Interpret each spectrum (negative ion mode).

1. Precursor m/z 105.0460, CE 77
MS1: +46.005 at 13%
40.019 ... 12 "C2H2N- loss of C4H3N"
48.998 ... 6
64.020 ... 17 "C4H2N- loss of C2H3N"
105.046 ... 100 "C6H5N2- precursor"
Annotation: Ion formula C6H5N2-; adduct and structure open. Retention time: 1157 s.

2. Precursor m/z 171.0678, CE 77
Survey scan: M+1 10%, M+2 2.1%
41.019 ... 15
65.015 ... 40 "C3HN2-"
105.046 ... 35 "C6H5N2- loss of C3H2N2"
144.056 ... 76 "C8H6N3- loss of HCN"
171.068 ... 100 "C9H7N4- precursor"
Annotation: Ion formula C9H7N4-; adduct and structure open. Retention time: 1194 s.

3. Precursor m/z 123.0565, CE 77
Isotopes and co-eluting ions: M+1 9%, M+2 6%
41.999 ... 21 "CNO- loss of C5H7N"
58.030 ... 24 "C2H4NO- loss of C4H3N"
64.020 ... 18 "C4H2N- loss of C2H5NO"
81.046 ... 100 "C4H5N2- loss of C2H2O"
82.030 ... 26 "C4H4NO- loss of C2H3N"
98.040 ... 15
123.057 ... 64 "C6H7N2O- precursor"
Annotation: Likely formula C6H8N2O ([M-H]-, ion C6H7N2O-). Retention time: 1164 s.
Possible structures for C6H8N2O [M-H]- (probability): 2-methyl-4-methylidene-1H-pyrimidin-6-one, C=C1CC(=O)NC(C)=N1 (0.15); N-[(E)-1-cyanoprop-1-en-2-yl]acetamide, CC(=O)NC(C)=CC#N (0.15); N-(2H-pyrrol-5-yl)acetamide, CC(=O)NC1=NCC=C1 (0.15); not listed (0.55)

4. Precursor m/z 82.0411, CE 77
40.019 ... 25 "C2H2N- loss of CH2N2"
41.015 ... 100
82.041 ... 72 "C3H4N3- precursor"
Annotation: Ion formula C3H4N3-; adduct and structure open. Retention time: 1160 s.

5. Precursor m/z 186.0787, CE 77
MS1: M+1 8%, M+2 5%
65.015 ... 59 "C3HN2-"
121.052 ... 100 "C5H5N4- loss of C4H3N"
144.057 ... 70 "C8H6N3- loss of CH2N2"
159.068 ... 41 "C8H7N4- loss of HCN"
166.911 ... 36
186.080 ... 42 "C9H8N5- precursor"
Annotation: Likely formula C9H9N5 ([M-H]-, ion C9H8N5-). Retention time: 1155 s.

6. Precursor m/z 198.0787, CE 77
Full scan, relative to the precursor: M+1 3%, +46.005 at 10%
130.042 ... 65 "C7H4N3- loss of C3H4N2"
157.053 ... 48
171.068 ... 100 "C9H7N4- loss of HCN"
179.984 ... 52
Annotation: Likely formula C10H9N5 ([M-H]-, ion C10H8N5-). Retention time: 1181 s.

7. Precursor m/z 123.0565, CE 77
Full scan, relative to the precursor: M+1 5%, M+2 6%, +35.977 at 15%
40.019 ... 14 "C2H2N- loss of C4H5NO"
41.015 ... 28
58.030 ... 35 "C2H4NO- loss of C4H3N"
64.019 ... 20 "C4H2N- loss of C2H5NO"
65.015 ... 18 "C3HN2- loss of C3H6O"
81.046 ... 100 "C4H5N2- loss of C2H2O"
82.030 ... 23 "C4H4NO- loss of C2H3N"
123.057 ... 73 "C6H7N2O- precursor"
Annotation: Likely formula C6H8N2O ([M-H]-, ion C6H7N2O-). Retention time: 1195 s.
Possible structures for C6H8N2O [M-H]- (probability): 2-methyl-4-methylidene-1H-pyrimidin-6-one, C=C1CC(=O)NC(C)=N1 (0.15); N-[(E)-1-cyanoprop-1-en-2-yl]acetamide, CC(=O)NC(C)=CC#N (0.15); N-(2H-pyrrol-5-yl)acetamide, CC(=O)NC1=NCC=C1 (0.15); not listed (0.55)

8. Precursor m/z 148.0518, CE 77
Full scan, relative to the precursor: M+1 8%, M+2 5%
41.015 ... 27
65.015 ... 100 "C3HN2- loss of C4H5NO"
65.998 ... 26 "C3NO- loss of C4H6N2"
103.957 ... 32
106.042 ... 56 "C5H4N3- loss of C2H2O"
148.052 ... 87 "C7H6N3O- precursor"
Annotation: Likely formula C7H7N3O ([M-H]-, ion C7H6N3O-). Retention time: 1194 s.
Possible structures for C7H7N3O [M-H]- (probability): 5-methyl-1H-pyrazolo[1,5-a]pyrimidin-7-one, Cc1cc(=O)n2[nH]ccc2n1 (0.10); 4-amino-6-methyl-2-oxo-1H-pyridine-3-carbonitrile, Cc1cc(N)c(C#N)c(=O)[nH]1 (0.03); not listed (0.87)

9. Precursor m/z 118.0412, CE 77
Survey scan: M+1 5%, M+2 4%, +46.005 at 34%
50.004 ... 18 "C3N- loss of C3H4N2"
52.019 ... 11 "C3H2N- loss of C3H2N2"
64.019 ... 16 "C4H2N- loss of C2H2N2"
65.015 ... 23 "C3HN2- loss of C3H3N"
77.015 ... 25 "C4HN2- loss of C2H3N"
91.030 ... 37 "C5H3N2- loss of HCN"
100.926 ... 27
118.041 ... 100 "C6H4N3- precursor"
Annotation: Likely formula C6H5N3 ([M-H]-, ion C6H4N3-). Retention time: 1163 s.
Possible structures for C6H5N3 [M-H]- (probability): 5H-pyrrolo[2,3-b]pyrazine, c1cnc2[nH]ccc2n1 (0.07); propane-1,1,3-tricarbonitrile, N#CCCC(C#N)C#N (0.05); Pyrazolopyrimidine, c1cnc2ccnn2c1 (0.03); not listed (0.85)

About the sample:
Sample origin: Escherichia coli
Instrument: Thermo Orbitrap Exploris 240
Time: 4 h
Treatment: untreated growth control
Material: bacterial cell pellet
Strain: clinical isolate
Dataset: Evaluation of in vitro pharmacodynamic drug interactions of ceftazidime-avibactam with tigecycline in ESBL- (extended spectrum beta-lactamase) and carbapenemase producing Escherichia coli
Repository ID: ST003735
